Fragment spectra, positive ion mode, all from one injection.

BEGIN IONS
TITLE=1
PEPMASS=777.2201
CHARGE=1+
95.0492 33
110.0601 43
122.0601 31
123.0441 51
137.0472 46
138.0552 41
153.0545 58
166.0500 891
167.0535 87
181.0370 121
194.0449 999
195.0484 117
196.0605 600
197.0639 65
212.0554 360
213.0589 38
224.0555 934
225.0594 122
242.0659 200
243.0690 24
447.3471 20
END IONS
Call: No confident match or formula. Elutes at 121 s.

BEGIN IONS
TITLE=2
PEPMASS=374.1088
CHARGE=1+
85.0285 47 C4H5O2+
86.0966 44
95.0492 61 C6H7O+
97.0286 26
110.0602 102 C6H8NO+
122.0600 40 C7H8NO+
123.0440 83
127.0389 31
138.0549 63 C7H8NO2+
144.1383 52
147.0441 23
150.1278 32
166.0500 999 C8H8NO3+
167.0536 108
178.0496 36 C9H8NO3+ (loss of C6H12O7)
194.0449 959 C9H8NO4+ (loss of C6H12O6)
195.0485 139
212.0557 82 C9H10NO5+ (loss of C6H10O5)
266.1746 63
268.0120 21
273.0284 32
306.1339 55
312.1792 71
END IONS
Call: Level 3: C15H19NO10 | [M+H]+ | DIMBOA + O-Hex or isomer | COc1ccc2c(c1)OC(OC1OC(CO)C(O)C(O)C1O)C(=O)N2O. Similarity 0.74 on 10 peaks. Elutes at 133 s.

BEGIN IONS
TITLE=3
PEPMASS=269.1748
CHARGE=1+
79.0545 312 C6H7+ (loss of C9H18O4)
81.0701 911 C6H9+ (loss of C9H16O4)
82.0734 66
83.0495 72
83.0857 213 C6H11+ (loss of C9H14O4)
85.0649 86
91.0543 219 C7H7+ (loss of C8H18O4)
93.0700 788 C7H9+ (loss of C8H16O4)
94.0743 77
95.0491 66
95.0856 237 C7H11+ (loss of C8H14O4)
97.0649 200 C6H9O+ (loss of C9H16O3)
99.0805 90
105.0700 131 C8H9+ (loss of C7H16O4)
107.0856 330 C8H11+ (loss of C7H14O4)
109.0651 55 C7H9O+ (loss of C8H16O3)
109.1015 58 C8H13+ (loss of C7H12O4)
111.0805 99 C7H11O+ (loss of C8H14O3)
117.0700 193 C9H9+ (loss of C6H16O4)
121.1014 195
123.1183 72
131.0856 205 C10H11+ (loss of C5H14O4)
133.1013 275
135.1169 254 C10H15+ (loss of C5H10O4)
149.1326 630 C11H17+ (loss of C4H8O4)
150.1361 98
151.1121 49 C10H15O+ (loss of C5H10O3)
159.1171 766 C12H15+ (loss of C3H10O4)
160.1225 109
161.1324 75 C12H17+ (loss of C3H8O4)
177.1276 504 C12H17O+ (loss of C3H8O3)
178.1311 93
179.1434 84 C12H19O+ (loss of C3H6O3)
195.1382 185 C12H19O2+ (loss of C3H6O2)
253.1342 58
269.1746 999 C15H25O4+ (precursor)
END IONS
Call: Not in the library, but it fragments like 1,4-dioxacyclohexadecane-5,16-dione (O=C1CCCCCCCCCCC(=O)OCCO1) offset by +12.0000 = +C. Likely C15H24O4, observed as [M+H]+. The link is tentative. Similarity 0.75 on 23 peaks. Elutes at 139 s.

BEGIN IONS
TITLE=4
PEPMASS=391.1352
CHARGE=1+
85.0285 43 C4H5O2+
95.0492 31
110.0601 49 C6H8NO+
122.0601 29
123.0440 39
138.0550 47 C7H8NO2+
149.0235 48 C8H5O3+
166.0500 944 C8H8NO3+
167.0534 98
194.0448 999 C9H8NO4+ (loss of C6H15NO6)
195.0483 121
212.0554 261 C9H10NO5+ (loss of C6H13NO5)
213.0588 34
END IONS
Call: DIMBOA + O-Hex, COc1ccc2c(c1)OC(OC1OC(CO)C(O)C(O)C1O)C(=O)N2O or a close isomer (C15H19NO10, [M+NH4]+). Estimated probability 0.90. Elutes at 125 s.
Possible structures for C15H19NO10 [M+NH4]+ (probability): 0.90 DIMBOA + O-Hex, COc1ccc2c(c1)OC(OC1OC(CO)C(O)C(O)C1O)C(=O)N2O | 0.10 none of these

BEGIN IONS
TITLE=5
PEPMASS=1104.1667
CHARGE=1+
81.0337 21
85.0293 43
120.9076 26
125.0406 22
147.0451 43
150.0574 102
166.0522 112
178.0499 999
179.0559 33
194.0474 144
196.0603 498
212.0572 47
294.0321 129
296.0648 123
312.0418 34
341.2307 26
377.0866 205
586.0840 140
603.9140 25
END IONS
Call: Not annotated. Elutes at 117 s.

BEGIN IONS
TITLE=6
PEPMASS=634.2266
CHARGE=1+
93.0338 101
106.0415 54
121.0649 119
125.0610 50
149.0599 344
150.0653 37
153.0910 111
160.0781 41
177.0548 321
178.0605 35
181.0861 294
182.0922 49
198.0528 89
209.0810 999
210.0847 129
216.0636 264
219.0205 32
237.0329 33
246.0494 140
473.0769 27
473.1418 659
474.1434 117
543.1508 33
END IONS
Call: Unknown. Elutes at 138 s.

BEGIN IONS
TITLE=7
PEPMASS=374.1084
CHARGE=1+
85.0285 113 C4H5O2+
95.0491 48 C6H7O+
97.0285 68
99.0441 21
105.0183 47
109.0285 38
110.0601 97 C6H8NO+
122.0600 42 C7H8NO+
123.0441 57
127.0390 127
138.0550 64 C7H8NO2+
145.0496 70
159.0289 41
166.0500 999 C8H8NO3+
167.0534 109
178.0499 24 C9H8NO3+ (loss of C6H12O7)
194.0448 947 C9H8NO4+ (loss of C6H12O6)
195.0483 117
212.0554 89 C9H10NO5+ (loss of C6H10O5)
231.0499 22
END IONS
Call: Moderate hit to DIMBOA + O-Hex, COc1ccc2c(c1)OC(OC1OC(CO)C(O)C(O)C1O)C(=O)N2O; C15H19NO10 as [M+H]+. The formula is firmer than the structure. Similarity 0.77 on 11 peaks. Elutes at 124 s.

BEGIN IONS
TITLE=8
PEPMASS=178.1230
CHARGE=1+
88.0217 18
91.0543 154 C7H7+ (loss of C4H9NO)
92.0579 11
93.0701 12
95.0491 32 C6H7O+ (loss of C5H9N)
97.9914 38
105.0699 10
108.0811 10
116.0020 33
119.0492 450 C8H7O+ (loss of C3H9N)
119.0856 66 C9H11+ (loss of C2H5NO)
120.0525 48
121.0647 41 C8H9O+ (loss of C3H7N)
122.0601 47 C7H8NO+ (loss of C4H8)
133.0648 30 C9H9O+ (loss of C2H7N)
133.1013 24
135.0317 35
138.0551 17
145.0285 11
147.0443 18
150.0551 342
150.0912 17
151.0584 36
152.0709 10
155.0233 11
155.9743 12
161.0598 11
161.0963 152 C11H13O+ (loss of NH3)
162.0999 10
165.0421 50
178.1227 999 C11H16NO+ (precursor)
END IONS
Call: Ion formula C11H16NO+; adduct and structure open. Estimated probability 0.96. Elutes at 140 s.
Possible structures for C11H16NO [M]+ (probability): 0.30 [(E)-2-(4-hydroxyphenyl)ethenyl]-trimethylazanium, C[N+](C)(C)C=Cc1ccc(O)cc1 | 0.70 none of these

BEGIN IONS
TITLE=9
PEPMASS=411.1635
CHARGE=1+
128.0715 12
130.0870 21
147.0455 10
158.9981 16
177.0092 14
177.0558 9
203.0527 389 C6H12NaO6+
204.0591 15
221.0140 14
231.0998 127 C12H16NaO3+ (loss of C6H12O6)
232.1218 9
239.0273 66
249.1094 86 C12H18NaO4+ (loss of C6H10O5)
250.1162 12
251.0890 112 C11H16NaO5+ (loss of C7H12O4)
257.0367 13
274.1332 39
279.0218 30
287.0245 15
295.1699 76
301.1461 8
411.1647 999 C18H28NaO9+ (precursor)
END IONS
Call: Ion C18H28NaO9+, likely [M+Na]+ of C18H28O9; structure open. Estimated probability 0.98. Elutes at 107 s.
Possible structures for C18H28O9 [M+Na]+ (probability): 0.08 CC=CC(CC1C(=O)CCC1CC(=O)O)OC1OC(CO)C(O)C(O)C1O | 0.04 beta-Glucopyranosyl-11-hydroxyjasmonic acid, CC(C=CCC1C(=O)CCC1CC(=O)O)OC1OC(CO)C(O)C(O)C1O | 0.88 none of these

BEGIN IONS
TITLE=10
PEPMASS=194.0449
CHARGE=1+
95.0366 49
95.0492 229 C6H7O+ (loss of C3HNO3)
96.0525 19
107.0366 29
110.0601 569 C6H8NO+ (loss of C3O3)
111.0634 39
120.0445 22
122.0601 75 C7H8NO+ (loss of C2O3)
123.0441 66 C7H7O2+ (loss of C2HNO2)
134.0235 18
135.0441 20
138.0550 94 C7H8NO2+ (loss of C2O2)
145.0285 64
149.0473 172 C8H7NO2+•
150.0540 24
151.0265 82
165.0423 28
166.0500 860 C8H8NO3+ (loss of CO)
167.0534 92
177.0548 109
178.0490 26
194.0449 999 C9H8NO4+ (precursor)
END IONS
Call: Ion formula C9H8NO4+; adduct and structure open. May be an in-source fragment. Estimated probability 1.00. Elutes at 123 s.

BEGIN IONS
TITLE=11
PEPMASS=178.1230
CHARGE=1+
88.0217 15
91.0543 147 C7H7+ (loss of C4H9NO)
92.0577 10
95.0493 13
97.9914 17
116.0020 17
119.0493 468 C8H7O+ (loss of C3H9N)
120.0526 53
121.0650 11
122.0602 15
135.0315 10
145.0285 13
150.0551 92
155.9744 12
160.0762 11
178.1228 999 C11H16NO+ (precursor)
END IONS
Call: Ion formula C11H16NO+; adduct and structure open. Estimated probability 0.96. Elutes at 111 s.

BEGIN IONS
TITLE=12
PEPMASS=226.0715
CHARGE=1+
95.0492 56
110.0601 348 C6H8NO+ (loss of C4H4O4)
111.0634 25
122.0600 87 C7H8NO+ (loss of C3H4O4)
123.0441 62
138.0550 686 C7H8NO2+ (loss of C3H4O3)
139.0585 63
151.0265 24
166.0500 999 C8H8NO3+ (loss of C2H4O2)
167.0534 112
END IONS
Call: Level 2: HDMBOA | C10H11NO5 | [M+H]+ | COc1ccc2c(c1)OC(O)C(=O)N2OC. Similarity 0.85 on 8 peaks. Elutes at 113 s.

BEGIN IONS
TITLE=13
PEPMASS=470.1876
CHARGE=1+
83.0494 58 C5H7O+
111.0442 142 C6H7O2+
125.0598 26
139.0391 29
153.0548 130 C8H9O3+
157.0498 266 C7H9O4+
157.0860 64 C8H13O3+
158.0532 24
166.0501 22
171.0654 999 C8H11O4+
172.0687 102
185.0809 47 C9H13O4+
447.3474 23
END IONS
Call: Ion C18H32NO13+, likely [M+NH4]+ of C18H28O13; structure open. Estimated probability 0.91. Elutes at 114 s.

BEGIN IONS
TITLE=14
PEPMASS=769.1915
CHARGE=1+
161.0449 26
185.0422 999 C6H10NaO5+
186.0456 80
203.0527 181 C6H12NaO6+
216.0272 44 C9H7NNaO4+
231.0477 643 C7H12NaO7+
232.0514 58
379.0879 40
396.0904 831 C15H19NNaO10+
397.0938 164
398.0995 21
447.0609 20
465.0728 40
END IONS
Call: Ion formula C30H38N2NaO20+; adduct and structure open. Estimated probability 0.97. Elutes at 119 s.

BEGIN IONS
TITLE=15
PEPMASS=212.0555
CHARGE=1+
95.0492 187 C6H7O+ (loss of C3H3NO4)
110.0601 327 C6H8NO+ (loss of C3H2O4)
111.0634 25
122.0600 113 C7H8NO+ (loss of C2H2O4)
123.0441 128 C7H7O2+ (loss of C2H3NO3)
138.0550 136 C7H8NO2+ (loss of C2H2O3)
141.0547 20
149.0472 51
151.0265 74
166.0499 999 C8H8NO3+ (loss of CH2O2)
167.0534 110
194.0448 748 C9H8NO4+ (loss of H2O)
195.0483 95
END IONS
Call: Ion formula C9H10NO5+; adduct and structure open. Estimated probability 1.00. Elutes at 124 s.

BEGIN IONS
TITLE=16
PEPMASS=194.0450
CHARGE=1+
95.0366 58
95.0492 232 C6H7O+ (loss of C3HNO3)
107.0367 32
110.0601 599 C6H8NO+ (loss of C3O3)
111.0634 46
120.0445 27
122.0601 85 C7H8NO+ (loss of C2O3)
123.0441 66 C7H7O2+ (loss of C2HNO2)
134.0235 20
138.0550 78 C7H8NO2+ (loss of C2O2)
149.0473 182 C8H7NO2+•
150.0505 21
151.0265 88
165.0422 27
166.0500 943 C8H8NO3+ (loss of CO)
167.0535 99
194.0449 999 C9H8NO4+ (precursor)
END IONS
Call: Ion formula C9H8NO4+; adduct and structure open. Estimated probability 1.00. Elutes at 128 s.

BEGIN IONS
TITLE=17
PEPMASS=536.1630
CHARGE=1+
85.0285 178 C4H5O2+
91.0398 60 C3H7O3+
91.0583 30
95.0498 22
97.0286 131 C5H5O2+
99.0452 21
105.0192 35
110.0611 69 C6H8NO+
122.0610 22
123.0454 60
127.0392 179 C6H7O3+
138.0566 71
145.0497 132 C6H9O4+
163.0410 21
163.0619 33
166.0501 926 C8H8NO3+
167.0546 114
178.0529 67
194.0450 999 C9H8NO4+
195.0513 119
212.0557 256 C9H10NO5+
283.1112 34
287.0544 120 C15H11O6+
288.0612 47
299.0611 141 C9H15O11+
300.0658 27
311.1059 62
329.1143 100
375.1237 25
447.3514 32
END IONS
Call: Ion C21H30NO15+, likely [M+H]+ of C21H29NO15; structure open. Estimated probability 0.96. Elutes at 110 s.
Possible structures for C21H29NO15 [M+H]+ (probability): 0.14 DIBOA dihexose, COc1ccc2c(c1)OC(OC1OC(CO)C(O)C(OC3OC(CO)C(O)C(O)C3O)C1O)C(=O)N2O | 0.04 COc1ccc2c(c1)OC(OC1OC(CO)C(OC3OC(CO)C(O)C(O)C3O)C(O)C1O)C(=O)N2O (in silico) | 0.82 none of these

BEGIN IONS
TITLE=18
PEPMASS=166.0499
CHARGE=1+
95.0492 107 C6H7O+ (loss of C2HNO2)
96.0525 7
110.0602 59 C6H8NO+ (loss of C2O2)
122.0601 98 C7H8NO+ (loss of CO2)
123.0441 130 C7H7O2+ (loss of HNCO)
124.0475 12
138.0551 30 C7H8NO2+ (loss of CO)
141.0548 24
151.0267 28 C7H5NO3+•
166.0500 999 C8H8NO3+ (precursor)
END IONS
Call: [M+H]+ of C8H7NO3. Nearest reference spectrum Coixol, COc1ccc2[nH]c(=O)oc2c1; the fit is partial, so an isomer is as likely. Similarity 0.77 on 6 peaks. Elutes at 119 s.

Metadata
Source: Zea mays
Mass spectrometer: Q-Exactive
Preparation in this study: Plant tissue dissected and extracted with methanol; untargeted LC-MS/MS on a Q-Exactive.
Treatment: untreated control
Material: corn plant tissue
Extract: methanol
Study: Corn-Bacillus Interaction V
Accession: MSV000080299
